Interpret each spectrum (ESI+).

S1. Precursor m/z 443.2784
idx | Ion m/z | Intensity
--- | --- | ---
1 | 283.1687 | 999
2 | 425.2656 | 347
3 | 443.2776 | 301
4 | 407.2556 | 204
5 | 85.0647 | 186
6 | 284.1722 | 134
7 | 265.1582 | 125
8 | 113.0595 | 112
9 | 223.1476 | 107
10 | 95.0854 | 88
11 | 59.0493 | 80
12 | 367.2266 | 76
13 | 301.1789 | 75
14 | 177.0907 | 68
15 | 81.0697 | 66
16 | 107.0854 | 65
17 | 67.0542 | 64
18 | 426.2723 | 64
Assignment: Ion formula C27H39O5+; adduct and structure open. Class: Steroids and steroid derivatives. Elutes at 267 s.
Assigned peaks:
  m/z 443.2776 C27H39O5+ precursor
  m/z 367.2266 C24H31O3+ (C3H8O2 lost)
  m/z 301.1789 C19H25O3+ (C8H14O2 lost)
  m/z 283.1687 C19H23O2+ (C8H16O3 lost)
  m/z 265.1582 C19H21O+ (C8H18O4 lost)
  m/z 223.1476 C17H19+
  m/z 177.0907 C11H13O2+
  m/z 113.0595 C6H9O2+
  m/z 107.0854 C8H11+
  m/z 95.0854 C7H11+
  m/z 85.0647 C5H9O+
  m/z 81.0697 C6H9+
  m/z 67.0542 C5H7+
  m/z 59.0493 C3H7O+

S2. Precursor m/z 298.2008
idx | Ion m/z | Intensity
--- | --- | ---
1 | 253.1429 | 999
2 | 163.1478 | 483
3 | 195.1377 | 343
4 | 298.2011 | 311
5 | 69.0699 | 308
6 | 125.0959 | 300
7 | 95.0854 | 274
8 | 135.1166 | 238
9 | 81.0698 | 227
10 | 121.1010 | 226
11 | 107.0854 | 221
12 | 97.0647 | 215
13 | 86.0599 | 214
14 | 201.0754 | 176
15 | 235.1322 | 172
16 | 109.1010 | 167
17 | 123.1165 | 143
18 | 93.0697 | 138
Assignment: Ion formula C16H28NO4+; adduct and structure open. Elutes at 267 s.
Assigned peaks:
  m/z 298.2011 C16H28NO4+ precursor
  m/z 253.1429 C14H21O4+ (C2H7N lost)
  m/z 235.1322 C14H19O3+ (C2H9NO lost)
  m/z 195.1377 C12H19O2+ (C4H9NO2 lost)
  m/z 163.1478 C12H19+ (C4H9NO4 lost)
  m/z 135.1166 C10H15+ (C6H13NO4 lost)
  m/z 125.0959 C8H13O+ (C8H15NO3 lost)
  m/z 123.1165 C9H15+ (C7H13NO4 lost)
  m/z 121.1010 C9H13+ (C7H15NO4 lost)
  m/z 109.1010 C8H13+ (C8H15NO4 lost)
  m/z 107.0854 C8H11+ (C8H17NO4 lost)
  m/z 97.0647 C6H9O+
  m/z 95.0854 C7H11+
  m/z 93.0697 C7H9+
  m/z 81.0698 C6H9+
  m/z 69.0699 C5H9+

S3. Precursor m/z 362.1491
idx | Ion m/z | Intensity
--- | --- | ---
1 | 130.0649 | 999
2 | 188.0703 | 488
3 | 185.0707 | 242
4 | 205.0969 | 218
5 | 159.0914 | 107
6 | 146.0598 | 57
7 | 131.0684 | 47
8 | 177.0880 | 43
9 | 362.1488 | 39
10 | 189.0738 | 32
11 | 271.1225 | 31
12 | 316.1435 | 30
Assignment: C21H19N3O3, seen as [M+H]+. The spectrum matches Indole-3-acetyl-L-tryptophan, O=C(Cc1c[nH]c2ccccc12)NC(Cc1c[nH]c2ccccc12)C(=O)O (MSI level 2). (Organic acids and derivatives > Carboxylic acids and derivatives). Elutes at 269 s.
Assigned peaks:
  m/z 362.1488 C21H20N3O3+ precursor
  m/z 316.1435 C20H18N3O+ (CH2O2 lost)
  m/z 271.1225 C19H15N2+ (C2H5NO3 lost)
  m/z 205.0969 C11H13N2O2+ (piece *NC(Cc1c[nH]c2ccccc12)C(=O)O)
  m/z 188.0703 C11H10NO2+ (piece *C(Cc1c[nH]c2ccccc12)C(=O)O)
  m/z 185.0707 C11H9N2O+ (C10H11NO2 lost)
  m/z 159.0914 C10H11N2+ tryptophan immonium
  m/z 146.0598 C9H8NO+
  m/z 130.0649 C9H8N+ indolylmethyl (quinolinium)

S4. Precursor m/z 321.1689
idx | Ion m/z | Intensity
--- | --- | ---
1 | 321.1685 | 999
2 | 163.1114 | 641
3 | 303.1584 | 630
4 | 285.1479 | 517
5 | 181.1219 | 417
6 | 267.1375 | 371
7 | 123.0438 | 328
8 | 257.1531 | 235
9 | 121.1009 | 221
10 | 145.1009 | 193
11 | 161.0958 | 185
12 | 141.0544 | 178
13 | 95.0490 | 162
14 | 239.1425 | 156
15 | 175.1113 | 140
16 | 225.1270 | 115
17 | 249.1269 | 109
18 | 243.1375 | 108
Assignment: C18H25O5+; most likely C18H24O5 as [M+H]+. No structure assigned. Elutes at 270 s.
Assigned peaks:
  m/z 321.1685 C18H25O5+ precursor
  m/z 303.1584 C18H23O4+ (H2O lost)
  m/z 285.1479 C18H21O3+ (2 H2O lost)
  m/z 267.1375 C18H19O2+ (3 H2O lost)
  m/z 257.1531 C17H21O2+ (CH2O2 + H2O lost)
  m/z 249.1269 C18H17O+ (H8O4 lost)
  m/z 243.1375 C16H19O2+ (C2H6O3 lost)
  m/z 239.1425 C17H19O+ (CH6O4 lost)
  m/z 225.1270 C16H17O+ (C2H8O4 lost)
  m/z 181.1219 C11H17O2+ (C7H8O3 lost)
  m/z 175.1113 C12H15O+ (C6H10O4 lost)
  m/z 163.1114 C11H15O+ (C7H10O4 lost)
  m/z 161.0958 C11H13O+ (C7H12O4 lost)
  m/z 145.1009 C11H13+ (C7H12O5 lost)
  m/z 141.0544 C7H9O3+ (C11H16O2 lost)
  m/z 123.0438 C7H7O2+ (C11H18O3 lost)
  m/z 121.1009 C9H13+
  m/z 95.0490 C6H7O+
Chance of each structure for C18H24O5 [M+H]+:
  CC12CCC3C(CCC4(O)C(O)C(=O)C=CC34O)C1CCC2=O (0.04)
  Tricycloalternarene L, CC(CCC(=O)O)C1=CCC2(C)OC3=C(CC12)C(=O)CCC3O (0.03)
  Tricycloalternarene a, CC(CCC(=O)O)C1=CCC2(C)OC3=C(CC12)C(=O)C(O)CC3 (0.03)
  not listed (0.90)

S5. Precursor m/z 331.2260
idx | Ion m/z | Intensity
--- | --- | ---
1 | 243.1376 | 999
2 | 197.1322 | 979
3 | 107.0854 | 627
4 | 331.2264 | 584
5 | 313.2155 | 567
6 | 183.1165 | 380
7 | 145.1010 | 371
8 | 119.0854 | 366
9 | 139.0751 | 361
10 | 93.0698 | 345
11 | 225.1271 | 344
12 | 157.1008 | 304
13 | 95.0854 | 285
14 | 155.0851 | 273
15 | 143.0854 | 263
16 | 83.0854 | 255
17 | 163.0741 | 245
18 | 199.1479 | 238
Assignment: Ion formula C21H31O3+; adduct and structure open. Elutes at 273 s.
Assigned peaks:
  m/z 331.2264 C21H31O3+ precursor
  m/z 313.2155 C21H29O2+ (H2O lost)
  m/z 243.1376 C16H19O2+ (C5H12O lost)
  m/z 199.1479 C15H19+ (C6H12O3 lost)
  m/z 197.1322 C15H17+ (C6H14O3 lost)
  m/z 183.1165 C14H15+ (C7H16O3 lost)
  m/z 163.0741 C10H11O2+ (C11H20O lost)
  m/z 157.1008 C12H13+ (C9H18O3 lost)
  m/z 155.0851 C12H11+ (C9H20O3 lost)
  m/z 145.1010 C11H13+ (C10H18O3 lost)
  m/z 143.0854 C11H11+ (C10H20O3 lost)
  m/z 139.0751 C8H11O2+ (C13H20O lost)
  m/z 119.0854 C9H11+
  m/z 107.0854 C8H11+
  m/z 95.0854 C7H11+
  m/z 93.0698 C7H9+
  m/z 83.0854 C6H11+

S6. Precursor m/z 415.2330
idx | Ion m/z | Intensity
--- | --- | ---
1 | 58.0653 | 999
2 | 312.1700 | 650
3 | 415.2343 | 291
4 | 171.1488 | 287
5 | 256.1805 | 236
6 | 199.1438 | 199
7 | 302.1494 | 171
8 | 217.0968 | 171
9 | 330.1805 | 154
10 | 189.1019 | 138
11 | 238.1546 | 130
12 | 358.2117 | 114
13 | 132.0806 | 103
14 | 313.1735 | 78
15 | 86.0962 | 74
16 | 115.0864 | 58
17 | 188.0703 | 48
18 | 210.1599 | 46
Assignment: Tentoxin, C22H30N4O4, [M+H]+, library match (level 2). SMILES c1cccc(C=C2C(=O)NCC(=O)N(C)C(C)C(=O)NC(CC(C)C)C(=O)N2C)c1 No standard was run, so an isomer is possible. (Organic acids and derivatives / Carboxylic acids and derivatives). Elutes at 274 s.
Assigned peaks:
  m/z 415.2343 C22H31N4O4+ precursor
  m/z 358.2117 C20H28N3O3+ (C2H3NO lost)
  m/z 330.1805 C18H24N3O3+ (C4H7NO lost)
  m/z 312.1700 C18H22N3O2+ (C4H9NO2 lost)
  m/z 302.1494 C16H20N3O3+ (C6H11NO lost)
  m/z 256.1805 C16H22N3+ (C6H9NO4 lost)
  m/z 238.1546 C12H20N3O2+ (C10H11NO2 lost)
  m/z 217.0968 C12H13N2O2+ (C10H18N2O2 lost)
  m/z 210.1599 C11H20N3O+
  m/z 199.1438 C10H19N2O2+
  m/z 189.1019 C11H13N2O+
  m/z 188.0703 C11H10NO2+
  m/z 171.1488 C9H19N2O+
  m/z 132.0806 C9H10N+
  m/z 115.0864 C5H11N2O+
  m/z 86.0962 C5H12N+
  m/z 58.0653 C3H8N+

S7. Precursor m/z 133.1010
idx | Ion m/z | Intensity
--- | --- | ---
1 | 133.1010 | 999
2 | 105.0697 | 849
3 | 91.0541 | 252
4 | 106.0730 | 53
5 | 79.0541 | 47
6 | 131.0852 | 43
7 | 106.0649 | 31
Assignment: Ion formula C10H13+; adduct and structure open. Elutes at 274 s.
Assigned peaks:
  m/z 133.1010 C10H13+ precursor
  m/z 105.0697 C8H9+ (C2H4 lost)
  m/z 91.0541 C7H7+ (C3H6 lost)
  m/z 79.0541 C6H7+ (C4H6 lost)

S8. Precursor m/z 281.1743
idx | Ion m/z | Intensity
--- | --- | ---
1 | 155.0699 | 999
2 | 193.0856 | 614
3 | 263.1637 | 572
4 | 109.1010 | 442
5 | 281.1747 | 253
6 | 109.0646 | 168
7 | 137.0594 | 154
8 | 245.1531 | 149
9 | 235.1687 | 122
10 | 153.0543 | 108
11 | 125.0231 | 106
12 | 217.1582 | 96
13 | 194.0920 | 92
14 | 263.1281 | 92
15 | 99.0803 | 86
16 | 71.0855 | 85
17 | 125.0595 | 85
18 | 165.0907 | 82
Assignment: Ion formula C16H25O4+; adduct and structure open. Elutes at 274 s.
Assigned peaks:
  m/z 281.1747 C16H25O4+ precursor
  m/z 263.1637 C16H23O3+ (H2O lost)
  m/z 245.1531 C16H21O2+ (2 H2O lost)
  m/z 235.1687 C15H23O2+ (CH2O2 lost)
  m/z 217.1582 C15H21O+ (CH2O2 + H2O lost)
  m/z 193.0856 C11H13O3+ (C5H12O lost)
  m/z 165.0907 C10H13O2+ (C6H12O2 lost)
  m/z 155.0699 C8H11O3+ (C8H14O lost)
  m/z 153.0543 C8H9O3+ (C8H16O lost)
  m/z 137.0594 C8H9O2+ (C8H16O2 lost)
  m/z 125.0595 C7H9O2+ (C9H16O2 lost)
  m/z 125.0231 C6H5O3+ (C10H20O lost)
  m/z 109.1010 C8H13+ (C8H12O4 lost)
  m/z 109.0646 C7H9O+ (C9H16O3 lost)
  m/z 99.0803 C6H11O+ (C10H14O3 lost)
  m/z 71.0855 C5H11+

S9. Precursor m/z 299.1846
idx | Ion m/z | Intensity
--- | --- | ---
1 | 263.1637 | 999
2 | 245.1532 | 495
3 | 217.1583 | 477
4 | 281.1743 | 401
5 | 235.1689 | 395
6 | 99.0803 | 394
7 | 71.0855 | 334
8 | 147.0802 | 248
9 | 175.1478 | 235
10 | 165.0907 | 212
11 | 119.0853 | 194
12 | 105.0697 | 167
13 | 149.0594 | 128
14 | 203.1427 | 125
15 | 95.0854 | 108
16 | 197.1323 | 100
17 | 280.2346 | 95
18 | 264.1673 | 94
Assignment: Ion formula C16H27O5+; adduct and structure open. Elutes at 275 s.
Assigned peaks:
  m/z 281.1743 C16H25O4+ (H2O lost)
  m/z 263.1637 C16H23O3+ (2 H2O lost)
  m/z 245.1532 C16H21O2+ (3 H2O lost)
  m/z 235.1689 C15H23O2+ (CH2O2 + H2O lost)
  m/z 217.1583 C15H21O+ (CH6O4 lost)
  m/z 203.1427 C14H19O+ (C2H8O4 lost)
  m/z 197.1323 C15H17+ (CH10O5 lost)
  m/z 175.1478 C13H19+ (C3H8O5 lost)
  m/z 165.0907 C10H13O2+ (C6H14O3 lost)
  m/z 149.0594 C9H9O2+ (C7H18O3 lost)
  m/z 147.0802 C10H11O+ (C6H16O4 lost)
  m/z 119.0853 C9H11+ (C7H16O5 lost)
  m/z 105.0697 C8H9+ (C8H18O5 lost)
  m/z 99.0803 C6H11O+
  m/z 95.0854 C7H11+
  m/z 71.0855 C5H11+

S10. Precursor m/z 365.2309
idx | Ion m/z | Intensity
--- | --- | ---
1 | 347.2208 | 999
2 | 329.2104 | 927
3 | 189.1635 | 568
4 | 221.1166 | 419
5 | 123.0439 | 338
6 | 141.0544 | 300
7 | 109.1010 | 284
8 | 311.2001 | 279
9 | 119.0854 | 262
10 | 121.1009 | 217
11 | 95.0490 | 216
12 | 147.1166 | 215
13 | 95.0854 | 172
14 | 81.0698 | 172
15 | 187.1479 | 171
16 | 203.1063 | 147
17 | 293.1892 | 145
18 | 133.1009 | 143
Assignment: C21H33O5+; most likely C21H32O5 as [M+H]+. No structure assigned. Elutes at 275 s.
Assigned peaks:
  m/z 347.2208 C21H31O4+ (H2O lost)
  m/z 329.2104 C21H29O3+ (2 H2O lost)
  m/z 311.2001 C21H27O2+ (3 H2O lost)
  m/z 293.1892 C21H25O+ (H8O4 lost)
  m/z 221.1166 C13H17O3+ (C8H16O2 lost)
  m/z 203.1063 C13H15O2+ (C8H18O3 lost)
  m/z 189.1635 C14H21+ (C7H12O5 lost)
  m/z 187.1479 C14H19+ (C7H14O5 lost)
  m/z 147.1166 C11H15+
  m/z 141.0544 C7H9O3+
  m/z 133.1009 C10H13+
  m/z 123.0439 C7H7O2+
  m/z 121.1009 C9H13+
  m/z 119.0854 C9H11+
  m/z 109.1010 C8H13+
  m/z 95.0854 C7H11+
  m/z 95.0490 C6H7O+
  m/z 81.0698 C6H9+

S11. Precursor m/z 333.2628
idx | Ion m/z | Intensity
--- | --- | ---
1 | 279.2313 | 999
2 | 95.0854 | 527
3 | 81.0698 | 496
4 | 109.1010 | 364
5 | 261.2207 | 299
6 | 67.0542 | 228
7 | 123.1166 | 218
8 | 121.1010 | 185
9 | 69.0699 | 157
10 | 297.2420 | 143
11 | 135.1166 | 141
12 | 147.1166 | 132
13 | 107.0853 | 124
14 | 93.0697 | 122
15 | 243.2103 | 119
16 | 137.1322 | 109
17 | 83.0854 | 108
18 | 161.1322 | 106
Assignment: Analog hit: 13,14-dihydro Prostaglandin F1-alpha | CCCCCC(O)CCC1C(O)CC(O)C1CCCCCCC(=O)O | [M+H]+ | delta -26.0157 | -C2H2. 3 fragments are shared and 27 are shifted. That gives C18H36O5 ([M+H]+). Probably C2H2 fewer; the site is not known. The link is tentative. Elutes at 275 s.
Assigned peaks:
  m/z 297.2420 C18H33O3+ (2 H2O lost)
  m/z 279.2313 C18H31O2+ (3 H2O lost)
  m/z 261.2207 C18H29O+ (H8O4 lost)
  m/z 243.2103 C18H27+ (H10O5 lost)
  m/z 161.1322 C12H17+ (C6H20O5 lost)
  m/z 147.1166 C11H15+ (C7H22O5 lost)
  m/z 137.1322 C10H17+ (C8H20O5 lost)
  m/z 135.1166 C10H15+ (C8H22O5 lost)
  m/z 123.1166 C9H15+
  m/z 121.1010 C9H13+
  m/z 109.1010 C8H13+
  m/z 107.0853 C8H11+
  m/z 95.0854 C7H11+
  m/z 93.0697 C7H9+
  m/z 83.0854 C6H11+
  m/z 81.0698 C6H9+
  m/z 69.0699 C5H9+
  m/z 67.0542 C5H7+

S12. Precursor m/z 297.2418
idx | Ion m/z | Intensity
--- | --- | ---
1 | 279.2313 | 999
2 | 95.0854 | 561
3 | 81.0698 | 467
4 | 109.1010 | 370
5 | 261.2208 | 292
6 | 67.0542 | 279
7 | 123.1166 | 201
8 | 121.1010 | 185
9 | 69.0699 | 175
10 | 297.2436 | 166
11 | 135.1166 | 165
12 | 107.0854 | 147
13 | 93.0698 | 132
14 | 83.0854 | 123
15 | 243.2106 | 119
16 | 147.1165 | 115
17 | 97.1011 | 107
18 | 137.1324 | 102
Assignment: Ion formula C18H33O3+; adduct and structure open. Elutes at 276 s.
Assigned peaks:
  m/z 297.2436 C18H33O3+ precursor
  m/z 279.2313 C18H31O2+ (H2O lost)
  m/z 261.2208 C18H29O+ (2 H2O lost)
  m/z 243.2106 C18H27+ (3 H2O lost)
  m/z 147.1165 C11H15+ (C7H18O3 lost)
  m/z 137.1324 C10H17+ (C8H16O3 lost)
  m/z 135.1166 C10H15+ (C8H18O3 lost)
  m/z 123.1166 C9H15+ (C9H18O3 lost)
  m/z 121.1010 C9H13+ (C9H20O3 lost)
  m/z 109.1010 C8H13+ (C10H20O3 lost)
  m/z 107.0854 C8H11+ (C10H22O3 lost)
  m/z 97.1011 C7H13+
  m/z 95.0854 C7H11+
  m/z 93.0698 C7H9+
  m/z 83.0854 C6H11+
  m/z 81.0698 C6H9+
  m/z 69.0699 C5H9+
  m/z 67.0542 C5H7+

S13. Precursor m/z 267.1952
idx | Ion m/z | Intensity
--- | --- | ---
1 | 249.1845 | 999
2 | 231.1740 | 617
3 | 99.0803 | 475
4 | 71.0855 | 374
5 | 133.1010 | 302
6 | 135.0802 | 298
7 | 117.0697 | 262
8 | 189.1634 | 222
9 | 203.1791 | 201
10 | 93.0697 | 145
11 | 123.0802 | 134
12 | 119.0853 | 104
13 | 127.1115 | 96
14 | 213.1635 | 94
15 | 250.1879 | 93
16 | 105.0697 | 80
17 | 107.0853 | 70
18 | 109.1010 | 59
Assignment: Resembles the [M+H]+ spectrum of FA 18:2;O (m/z 297.2424); the precursor differs by -C2H6. 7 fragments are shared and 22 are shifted. Formula C16H26O3, [M+H]+. The formula is firmer than the structure. Elutes at 277 s.
Assigned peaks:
  m/z 249.1845 C16H25O2+ (H2O lost)
  m/z 231.1740 C16H23O+ (2 H2O lost)
  m/z 213.1635 C16H21+ (3 H2O lost)
  m/z 203.1791 C15H23+ (CH2O2 + H2O lost)
  m/z 135.0802 C9H11O+ (C7H16O2 lost)
  m/z 133.1010 C10H13+ (C6H14O3 lost)
  m/z 127.1115 C8H15O+ (C8H12O2 lost)
  m/z 123.0802 C8H11O+ (C8H16O2 lost)
  m/z 119.0853 C9H11+ (C7H16O3 lost)
  m/z 117.0697 C9H9+ (C7H18O3 lost)
  m/z 109.1010 C8H13+ (C8H14O3 lost)
  m/z 107.0853 C8H11+ (C8H16O3 lost)
  m/z 105.0697 C8H9+ (C8H18O3 lost)
  m/z 99.0803 C6H11O+ (C10H16O2 lost)
  m/z 93.0697 C7H9+ (C9H18O3 lost)

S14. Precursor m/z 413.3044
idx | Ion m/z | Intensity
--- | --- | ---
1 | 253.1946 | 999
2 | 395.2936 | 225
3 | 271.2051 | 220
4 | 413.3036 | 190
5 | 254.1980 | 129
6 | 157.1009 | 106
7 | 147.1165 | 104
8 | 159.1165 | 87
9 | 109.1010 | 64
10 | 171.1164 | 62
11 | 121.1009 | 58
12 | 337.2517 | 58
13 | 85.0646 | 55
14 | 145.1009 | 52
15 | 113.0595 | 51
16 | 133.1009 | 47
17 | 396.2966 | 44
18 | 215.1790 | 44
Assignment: Level 3: related to the [M+H-H2O]+ ion of diosgenin, CC1CCC2(OC1)OC1CC3C4CC=C5CC(O)CCC5(C)C4CCC3(C)C1C2C, with +O (+15.9949 Da). 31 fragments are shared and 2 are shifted. That gives C27H41O3+. The scaffold is a hypothesis. Elutes at 278 s.
Assigned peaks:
  m/z 413.3036 C27H41O3+ precursor
  m/z 395.2936 C27H39O2+ (H2O lost)
  m/z 271.2051 C19H27O+ (C8H14O2 lost)
  m/z 253.1946 C19H25+ (C8H16O3 lost)
  m/z 215.1790 C16H23+ (C11H18O3 lost)
  m/z 171.1164 C13H15+
  m/z 159.1165 C12H15+
  m/z 157.1009 C12H13+
  m/z 147.1165 C11H15+
  m/z 145.1009 C11H13+
  m/z 133.1009 C10H13+
  m/z 121.1009 C9H13+
  m/z 109.1010 C8H13+

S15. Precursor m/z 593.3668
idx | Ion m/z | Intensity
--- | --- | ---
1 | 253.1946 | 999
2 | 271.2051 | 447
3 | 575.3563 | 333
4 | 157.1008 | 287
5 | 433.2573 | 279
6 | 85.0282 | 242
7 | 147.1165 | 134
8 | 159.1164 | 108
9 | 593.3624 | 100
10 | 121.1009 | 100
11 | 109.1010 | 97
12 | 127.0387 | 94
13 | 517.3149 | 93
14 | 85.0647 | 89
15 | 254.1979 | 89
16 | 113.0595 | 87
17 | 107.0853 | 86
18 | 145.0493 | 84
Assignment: Ion formula C33H53O9+; adduct and structure open. Class: Steroids and steroid derivatives. Elutes at 279 s.
Assigned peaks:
  m/z 593.3624 C33H53O9+ precursor
  m/z 575.3563 C33H51O8+ (H2O lost)
  m/z 517.3149 C30H45O7+ (C3H8O2 lost)
  m/z 433.2573 C25H37O6+ (C8H16O3 lost)
  m/z 271.2051 C19H27O+
  m/z 253.1946 C19H25+
  m/z 159.1164 C12H15+
  m/z 157.1008 C12H13+
  m/z 147.1165 C11H15+
  m/z 145.0493 C6H9O4+
  m/z 127.0387 C6H7O3+
  m/z 121.1009 C9H13+
  m/z 113.0595 C6H9O2+
  m/z 109.1010 C8H13+
  m/z 107.0853 C8H11+
  m/z 85.0647 C5H9O+
  m/z 85.0282 C4H5O2+

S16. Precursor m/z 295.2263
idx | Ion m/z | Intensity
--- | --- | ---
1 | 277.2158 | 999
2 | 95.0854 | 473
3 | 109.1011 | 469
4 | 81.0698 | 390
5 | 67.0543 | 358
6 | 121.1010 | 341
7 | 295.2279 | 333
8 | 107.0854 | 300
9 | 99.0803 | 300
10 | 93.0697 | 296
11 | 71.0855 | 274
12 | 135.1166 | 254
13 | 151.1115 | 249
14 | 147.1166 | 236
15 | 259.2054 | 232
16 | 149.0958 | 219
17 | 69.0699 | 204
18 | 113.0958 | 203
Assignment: Ion formula C18H31O3+; adduct and structure open. Elutes at 280 s.
Assigned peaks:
  m/z 295.2279 C18H31O3+ precursor
  m/z 277.2158 C18H29O2+ (H2O lost)
  m/z 259.2054 C18H27O+ (2 H2O lost)
  m/z 151.1115 C10H15O+ (C8H16O2 lost)
  m/z 149.0958 C10H13O+ (C8H18O2 lost)
  m/z 147.1166 C11H15+ (C7H16O3 lost)
  m/z 135.1166 C10H15+ (C8H16O3 lost)
  m/z 121.1010 C9H13+ (C9H18O3 lost)
  m/z 113.0958 C7H13O+ (C11H18O2 lost)
  m/z 109.1011 C8H13+ (C10H18O3 lost)
  m/z 107.0854 C8H11+ (C10H20O3 lost)
  m/z 99.0803 C6H11O+ (C12H20O2 lost)
  m/z 95.0854 C7H11+
  m/z 93.0697 C7H9+
  m/z 81.0698 C6H9+
  m/z 71.0855 C5H11+
  m/z 69.0699 C5H9+
  m/z 67.0543 C5H7+

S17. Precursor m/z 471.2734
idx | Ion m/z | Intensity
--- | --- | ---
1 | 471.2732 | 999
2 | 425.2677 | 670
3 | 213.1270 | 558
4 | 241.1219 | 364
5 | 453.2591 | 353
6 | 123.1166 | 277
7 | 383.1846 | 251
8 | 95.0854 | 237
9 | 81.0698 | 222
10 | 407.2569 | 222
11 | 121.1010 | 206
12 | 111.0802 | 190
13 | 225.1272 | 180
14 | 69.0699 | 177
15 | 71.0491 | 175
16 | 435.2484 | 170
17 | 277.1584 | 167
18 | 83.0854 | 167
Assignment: Ion formula C28H39O6+; adduct and structure open. Elutes at 280 s.
Assigned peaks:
  m/z 471.2732 C28H39O6+ precursor
  m/z 425.2677 C27H37O4+ (CH2O2 lost)
  m/z 407.2569 C27H35O3+ (CH2O2 + H2O lost)
  m/z 383.1846 C23H27O5+ (C5H12O lost)
  m/z 277.1584 C20H21O+ (C8H18O5 lost)
  m/z 241.1219 C16H17O2+
  m/z 225.1272 C16H17O+
  m/z 213.1270 C15H17O+
  m/z 123.1166 C9H15+
  m/z 121.1010 C9H13+
  m/z 111.0802 C7H11O+
  m/z 95.0854 C7H11+
  m/z 83.0854 C6H11+
  m/z 81.0698 C6H9+
  m/z 71.0491 C4H7O+
  m/z 69.0699 C5H9+

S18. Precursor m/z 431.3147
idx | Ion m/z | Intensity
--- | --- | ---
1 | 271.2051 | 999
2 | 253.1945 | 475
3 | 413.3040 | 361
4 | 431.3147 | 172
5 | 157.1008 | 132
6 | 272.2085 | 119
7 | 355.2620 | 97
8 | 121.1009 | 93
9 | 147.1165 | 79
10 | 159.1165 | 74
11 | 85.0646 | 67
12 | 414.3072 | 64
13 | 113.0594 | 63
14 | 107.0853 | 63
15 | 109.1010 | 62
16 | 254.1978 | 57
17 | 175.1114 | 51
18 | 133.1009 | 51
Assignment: Ion formula C27H43O4+; adduct and structure open. Class: Steroids and steroid derivatives. Elutes at 281 s.
Assigned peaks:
  m/z 431.3147 C27H43O4+ precursor
  m/z 413.3040 C27H41O3+ (H2O lost)
  m/z 355.2620 C24H35O2+ (C3H8O2 lost)
  m/z 271.2051 C19H27O+ (C8H16O3 lost)
  m/z 253.1945 C19H25+ (C8H18O4 lost)
  m/z 175.1114 C12H15O+
  m/z 159.1165 C12H15+
  m/z 157.1008 C12H13+
  m/z 147.1165 C11H15+
  m/z 133.1009 C10H13+
  m/z 121.1009 C9H13+
  m/z 113.0594 C6H9O2+
  m/z 109.1010 C8H13+
  m/z 107.0853 C8H11+
  m/z 85.0646 C5H9O+

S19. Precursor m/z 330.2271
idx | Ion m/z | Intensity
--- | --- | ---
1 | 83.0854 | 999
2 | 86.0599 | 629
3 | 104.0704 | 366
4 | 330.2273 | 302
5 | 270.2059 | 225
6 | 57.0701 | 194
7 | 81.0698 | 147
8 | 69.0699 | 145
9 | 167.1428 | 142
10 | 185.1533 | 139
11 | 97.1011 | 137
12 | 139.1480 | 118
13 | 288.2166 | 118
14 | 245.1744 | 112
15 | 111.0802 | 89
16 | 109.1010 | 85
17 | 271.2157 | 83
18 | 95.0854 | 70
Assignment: C17H32NO5+; most likely C17H31NO5 as [M+H]+. No structure assigned. Elutes at 282 s.
Assigned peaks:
  m/z 330.2273 C17H32NO5+ precursor
  m/z 288.2166 C15H30NO4+ (C2H2O lost)
  m/z 270.2059 C15H28NO3+ (C2H4O2 lost)
  m/z 245.1744 C13H25O4+ (C4H7NO lost)
  m/z 185.1533 C11H21O2+ (C6H11NO3 lost)
  m/z 167.1428 C11H19O+ (C6H13NO4 lost)
  m/z 139.1480 C10H19+ (C7H13NO5 lost)
  m/z 111.0802 C7H11O+
  m/z 109.1010 C8H13+
  m/z 104.0704 C4H10NO2+
  m/z 97.1011 C7H13+
  m/z 95.0854 C7H11+
  m/z 86.0599 C4H8NO+
  m/z 83.0854 C6H11+
  m/z 81.0698 C6H9+
  m/z 69.0699 C5H9+
  m/z 57.0701 C4H9+

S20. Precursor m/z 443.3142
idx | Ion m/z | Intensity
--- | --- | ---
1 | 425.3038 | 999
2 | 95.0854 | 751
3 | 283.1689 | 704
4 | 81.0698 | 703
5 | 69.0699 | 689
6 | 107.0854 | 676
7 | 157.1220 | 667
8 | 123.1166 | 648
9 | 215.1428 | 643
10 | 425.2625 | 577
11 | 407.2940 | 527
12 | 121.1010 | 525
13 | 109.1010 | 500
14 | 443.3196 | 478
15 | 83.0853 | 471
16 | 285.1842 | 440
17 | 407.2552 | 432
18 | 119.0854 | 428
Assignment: Ion formula C28H43O4+; adduct and structure open. Elutes at 283 s.
Assigned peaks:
  m/z 443.3196 C28H43O4+ precursor
  m/z 425.3038 C28H41O3+ (H2O lost)
  m/z 407.2940 C28H39O2+ (2 H2O lost)
  m/z 285.1842 C19H25O2+ (C9H18O2 lost)
  m/z 283.1689 C19H23O2+ (C9H20O2 lost)
  m/z 215.1428 C15H19O+
  m/z 157.1220 C9H17O2+
  m/z 123.1166 C9H15+
  m/z 121.1010 C9H13+
  m/z 119.0854 C9H11+
  m/z 109.1010 C8H13+
  m/z 107.0854 C8H11+
  m/z 95.0854 C7H11+
  m/z 83.0853 C6H11+
  m/z 81.0698 C6H9+
  m/z 69.0699 C5H9+

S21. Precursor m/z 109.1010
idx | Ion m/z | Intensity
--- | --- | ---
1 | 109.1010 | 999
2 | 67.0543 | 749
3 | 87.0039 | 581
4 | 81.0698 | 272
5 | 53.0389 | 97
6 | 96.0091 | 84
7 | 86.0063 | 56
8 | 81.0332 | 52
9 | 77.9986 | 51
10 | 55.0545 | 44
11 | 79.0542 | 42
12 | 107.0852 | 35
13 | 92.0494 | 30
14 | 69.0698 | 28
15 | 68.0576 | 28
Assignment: Ion formula C8H13+; adduct and structure open. Possibly formed in the source. Elutes at 284 s.
Assigned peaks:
  m/z 109.1010 C8H13+ precursor
  m/z 81.0698 C6H9+ (C2H4 lost)
  m/z 79.0542 C6H7+ (C2H6 lost)
  m/z 67.0543 C5H7+ (C3H6 lost)
  m/z 55.0545 C4H7+ (C4H6 lost)
  m/z 53.0389 C4H5+ (C4H8 lost)

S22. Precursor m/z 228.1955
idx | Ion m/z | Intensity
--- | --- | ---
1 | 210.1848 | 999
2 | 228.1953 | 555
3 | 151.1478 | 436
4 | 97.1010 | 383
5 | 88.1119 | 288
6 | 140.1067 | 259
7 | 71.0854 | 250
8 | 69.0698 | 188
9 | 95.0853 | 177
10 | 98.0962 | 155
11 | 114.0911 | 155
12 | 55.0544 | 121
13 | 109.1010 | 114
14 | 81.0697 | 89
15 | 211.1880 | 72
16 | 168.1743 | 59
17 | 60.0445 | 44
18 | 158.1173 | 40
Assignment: C13H26NO2+; most likely C13H25NO2 as [M+H]+. No structure assigned. Elutes at 285 s.
Assigned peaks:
  m/z 228.1953 C13H26NO2+ precursor
  m/z 210.1848 C13H24NO+ (H2O lost)
  m/z 168.1743 C11H22N+ (C2H4O2 lost)
  m/z 158.1173 C8H16NO2+ (C5H10 lost)
  m/z 151.1478 C11H19+ (C2H7NO2 lost)
  m/z 140.1067 C8H14NO+ (C5H12O lost)
  m/z 114.0911 C6H12NO+ (C7H14O lost)
  m/z 109.1010 C8H13+ (C5H13NO2 lost)
  m/z 98.0962 C6H12N+ (C7H14O2 lost)
  m/z 97.1010 C7H13+ (C6H13NO2 lost)
  m/z 95.0853 C7H11+ (C6H15NO2 lost)
  m/z 88.1119 C5H14N+ (C8H12O2 lost)
  m/z 81.0697 C6H9+ (C7H17NO2 lost)
  m/z 71.0854 C5H11+ (C8H15NO2 lost)
  m/z 69.0698 C5H9+ (C8H17NO2 lost)
  m/z 60.0445 C2H6NO+ (C11H20O lost)
  m/z 55.0544 C4H7+ (C9H19NO2 lost)

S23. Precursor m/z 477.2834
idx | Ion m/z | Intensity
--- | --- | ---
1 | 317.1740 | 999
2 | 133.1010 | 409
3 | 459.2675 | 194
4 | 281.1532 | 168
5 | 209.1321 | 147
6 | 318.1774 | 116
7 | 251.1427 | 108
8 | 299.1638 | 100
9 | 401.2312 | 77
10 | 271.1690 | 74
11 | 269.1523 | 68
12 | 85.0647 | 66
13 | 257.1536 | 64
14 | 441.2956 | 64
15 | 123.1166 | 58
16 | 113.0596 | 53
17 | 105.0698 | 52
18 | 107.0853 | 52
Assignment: C27H41O7+; most likely C27H40O7 as [M+H]+. No structure assigned. Elutes at 286 s.
Assigned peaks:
  m/z 401.2312 C24H33O5+ (C3H8O2 lost)
  m/z 317.1740 C19H25O4+ (C8H16O3 lost)
  m/z 299.1638 C19H23O3+ (C8H18O4 lost)
  m/z 271.1690 C18H23O2+
  m/z 269.1523 C18H21O2+
  m/z 257.1536 C17H21O2+
  m/z 251.1427 C18H19O+
  m/z 209.1321 C16H17+
  m/z 133.1010 C10H13+
  m/z 123.1166 C9H15+
  m/z 113.0596 C6H9O2+
  m/z 107.0853 C8H11+
  m/z 105.0698 C8H9+
  m/z 85.0647 C5H9O+

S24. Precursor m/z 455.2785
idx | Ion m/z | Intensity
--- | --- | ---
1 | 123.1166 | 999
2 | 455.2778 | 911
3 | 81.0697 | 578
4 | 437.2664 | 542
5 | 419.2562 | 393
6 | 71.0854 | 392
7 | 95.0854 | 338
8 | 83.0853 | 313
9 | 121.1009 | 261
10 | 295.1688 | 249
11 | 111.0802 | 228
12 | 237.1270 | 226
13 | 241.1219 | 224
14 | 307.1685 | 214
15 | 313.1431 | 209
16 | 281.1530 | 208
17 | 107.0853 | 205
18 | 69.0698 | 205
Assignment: Ion formula C28H39O5+; adduct and structure open. Elutes at 287 s.
Assigned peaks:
  m/z 455.2778 C28H39O5+ precursor
  m/z 437.2664 C28H37O4+ (H2O lost)
  m/z 419.2562 C28H35O3+ (2 H2O lost)
  m/z 313.1431 C19H21O4+ (C9H18O lost)
  m/z 307.1685 C21H23O2+ (C7H16O3 lost)
  m/z 295.1688 C20H23O2+ (C8H16O3 lost)
  m/z 281.1530 C19H21O2+ (C9H18O3 lost)
  m/z 241.1219 C16H17O2+
  m/z 237.1270 C17H17O+
  m/z 123.1166 C9H15+
  m/z 121.1009 C9H13+
  m/z 111.0802 C7H11O+
  m/z 107.0853 C8H11+
  m/z 95.0854 C7H11+
  m/z 83.0853 C6H11+
  m/z 81.0697 C6H9+
  m/z 71.0854 C5H11+
  m/z 69.0698 C5H9+

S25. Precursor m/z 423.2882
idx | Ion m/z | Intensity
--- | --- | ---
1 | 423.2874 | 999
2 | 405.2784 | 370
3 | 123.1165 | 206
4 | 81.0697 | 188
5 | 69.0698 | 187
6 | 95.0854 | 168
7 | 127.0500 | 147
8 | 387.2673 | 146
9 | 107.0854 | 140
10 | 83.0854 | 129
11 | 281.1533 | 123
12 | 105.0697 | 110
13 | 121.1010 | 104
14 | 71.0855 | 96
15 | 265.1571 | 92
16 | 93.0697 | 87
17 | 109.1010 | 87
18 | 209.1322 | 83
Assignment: Ion formula C28H39O3+; adduct and structure open. Elutes at 288 s.
Assigned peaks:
  m/z 423.2874 C28H39O3+ precursor
  m/z 405.2784 C28H37O2+ (H2O lost)
  m/z 387.2673 C28H35O+ (2 H2O lost)
  m/z 281.1533 C19H21O2+ (C9H18O lost)
  m/z 209.1322 C16H17+
  m/z 123.1165 C9H15+
  m/z 121.1010 C9H13+
  m/z 109.1010 C8H13+
  m/z 107.0854 C8H11+
  m/z 105.0697 C8H9+
  m/z 95.0854 C7H11+
  m/z 93.0697 C7H9+
  m/z 83.0854 C6H11+
  m/z 81.0697 C6H9+
  m/z 71.0855 C5H11+
  m/z 69.0698 C5H9+

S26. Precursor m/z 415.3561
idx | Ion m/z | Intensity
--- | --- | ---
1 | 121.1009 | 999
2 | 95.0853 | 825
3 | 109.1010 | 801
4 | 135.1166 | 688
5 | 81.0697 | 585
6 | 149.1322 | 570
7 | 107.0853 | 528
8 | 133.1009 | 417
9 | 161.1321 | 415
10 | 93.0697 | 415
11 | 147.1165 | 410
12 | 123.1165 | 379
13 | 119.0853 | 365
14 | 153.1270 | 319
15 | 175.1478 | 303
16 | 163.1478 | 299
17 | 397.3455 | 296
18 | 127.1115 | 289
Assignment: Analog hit: 24(S)-hydroxycholesterol | CC(C)C(O)CCC(C)C1CCC2C3CC=C4CC(O)CCC4(C)C3CCC12C | [M+H-H2O]+ | delta +30.0106 | +CH2O. (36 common, 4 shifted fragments) That gives C28H47O2+. Elutes at 288 s.
Assigned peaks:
  m/z 397.3455 C28H45O+ (H2O lost)
  m/z 175.1478 C13H19+
  m/z 163.1478 C12H19+
  m/z 161.1321 C12H17+
  m/z 153.1270 C10H17O+
  m/z 149.1322 C11H17+
  m/z 147.1165 C11H15+
  m/z 135.1166 C10H15+
  m/z 133.1009 C10H13+
  m/z 127.1115 C8H15O+
  m/z 123.1165 C9H15+
  m/z 121.1009 C9H13+
  m/z 119.0853 C9H11+
  m/z 109.1010 C8H13+
  m/z 107.0853 C8H11+
  m/z 95.0853 C7H11+
  m/z 93.0697 C7H9+
  m/z 81.0697 C6H9+

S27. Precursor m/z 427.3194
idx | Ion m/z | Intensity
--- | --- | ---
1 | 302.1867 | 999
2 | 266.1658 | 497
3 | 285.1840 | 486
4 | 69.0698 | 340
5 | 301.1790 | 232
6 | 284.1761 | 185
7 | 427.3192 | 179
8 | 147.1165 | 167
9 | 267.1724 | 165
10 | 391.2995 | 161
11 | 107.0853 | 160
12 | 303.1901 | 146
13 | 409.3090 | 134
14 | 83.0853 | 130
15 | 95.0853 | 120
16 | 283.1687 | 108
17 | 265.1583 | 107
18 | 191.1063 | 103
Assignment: Best ion formula, uncertain: C28H43O3+. Class: Steroids and steroid derivatives. Elutes at 288 s.
Assigned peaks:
  m/z 427.3192 C28H43O3+ precursor
  m/z 409.3090 C28H41O2+ (H2O lost)
  m/z 391.2995 C28H39O+ (2 H2O lost)
  m/z 302.1867 C19H26O3+•
  m/z 301.1790 C19H25O3+ (C9H18 lost)
  m/z 285.1840 C19H25O2+ (C9H18O lost)
  m/z 284.1761 C19H24O2+•
  m/z 283.1687 C19H23O2+ (C9H20O lost)
  m/z 266.1658 C19H22O+•
  m/z 191.1063 C12H15O2+
  m/z 147.1165 C11H15+
  m/z 107.0853 C8H11+
  m/z 95.0853 C7H11+
  m/z 83.0853 C6H11+
  m/z 69.0698 C5H9+

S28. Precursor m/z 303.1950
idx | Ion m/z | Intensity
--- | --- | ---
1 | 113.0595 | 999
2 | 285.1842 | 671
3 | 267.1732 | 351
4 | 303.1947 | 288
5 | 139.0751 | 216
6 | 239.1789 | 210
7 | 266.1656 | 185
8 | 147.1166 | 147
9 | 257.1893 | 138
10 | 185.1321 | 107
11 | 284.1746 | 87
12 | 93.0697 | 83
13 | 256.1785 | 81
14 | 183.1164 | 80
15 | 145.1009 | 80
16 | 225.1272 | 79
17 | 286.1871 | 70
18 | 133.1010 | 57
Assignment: Ion formula C19H27O3+; adduct and structure open. Elutes at 289 s.
Assigned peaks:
  m/z 303.1947 C19H27O3+ precursor
  m/z 285.1842 C19H25O2+ (H2O lost)
  m/z 267.1732 C19H23O+ (2 H2O lost)
  m/z 266.1656 C19H22O+•
  m/z 257.1893 C18H25O+ (CH2O2 lost)
  m/z 239.1789 C18H23+ (CH2O2 + H2O lost)
  m/z 225.1272 C16H17O+ (C3H10O2 lost)
  m/z 185.1321 C14H17+ (C5H10O3 lost)
  m/z 183.1164 C14H15+ (C5H12O3 lost)
  m/z 147.1166 C11H15+ (C8H12O3 lost)
  m/z 145.1009 C11H13+ (C8H14O3 lost)
  m/z 139.0751 C8H11O2+ (C11H16O lost)
  m/z 133.1010 C10H13+ (C9H14O3 lost)
  m/z 113.0595 C6H9O2+ (C13H18O lost)
  m/z 93.0697 C7H9+

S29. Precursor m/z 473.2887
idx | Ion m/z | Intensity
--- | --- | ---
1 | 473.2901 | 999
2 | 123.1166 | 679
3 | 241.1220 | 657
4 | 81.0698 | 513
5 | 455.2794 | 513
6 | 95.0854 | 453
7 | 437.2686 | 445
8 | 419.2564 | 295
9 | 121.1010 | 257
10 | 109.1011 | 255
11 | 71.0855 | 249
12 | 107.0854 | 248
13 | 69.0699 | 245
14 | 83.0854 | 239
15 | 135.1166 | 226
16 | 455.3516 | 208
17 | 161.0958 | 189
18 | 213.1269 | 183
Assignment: Best ion formula, uncertain: C28H41O6+. Elutes at 290 s.
Assigned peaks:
  m/z 473.2901 C28H41O6+ precursor
  m/z 455.2794 C28H39O5+ (H2O lost)
  m/z 437.2686 C28H37O4+ (2 H2O lost)
  m/z 419.2564 C28H35O3+ (3 H2O lost)
  m/z 241.1220 C16H17O2+
  m/z 213.1269 C15H17O+
  m/z 161.0958 C11H13O+
  m/z 135.1166 C10H15+
  m/z 123.1166 C9H15+
  m/z 121.1010 C9H13+
  m/z 109.1011 C8H13+
  m/z 107.0854 C8H11+
  m/z 95.0854 C7H11+
  m/z 83.0854 C6H11+
  m/z 81.0698 C6H9+
  m/z 71.0855 C5H11+
  m/z 69.0699 C5H9+

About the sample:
Organism: Alternaria
Mass spectrometer: Q Exactive
Preparation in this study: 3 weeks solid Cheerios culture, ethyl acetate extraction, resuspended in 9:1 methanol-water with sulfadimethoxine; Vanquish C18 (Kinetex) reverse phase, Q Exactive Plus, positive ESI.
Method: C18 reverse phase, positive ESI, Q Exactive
Time: 3 weeks
Extract: ethyl acetate
Material: fungal culture extract
Title: Chemical and Genetic Fungal Diversity
Accession: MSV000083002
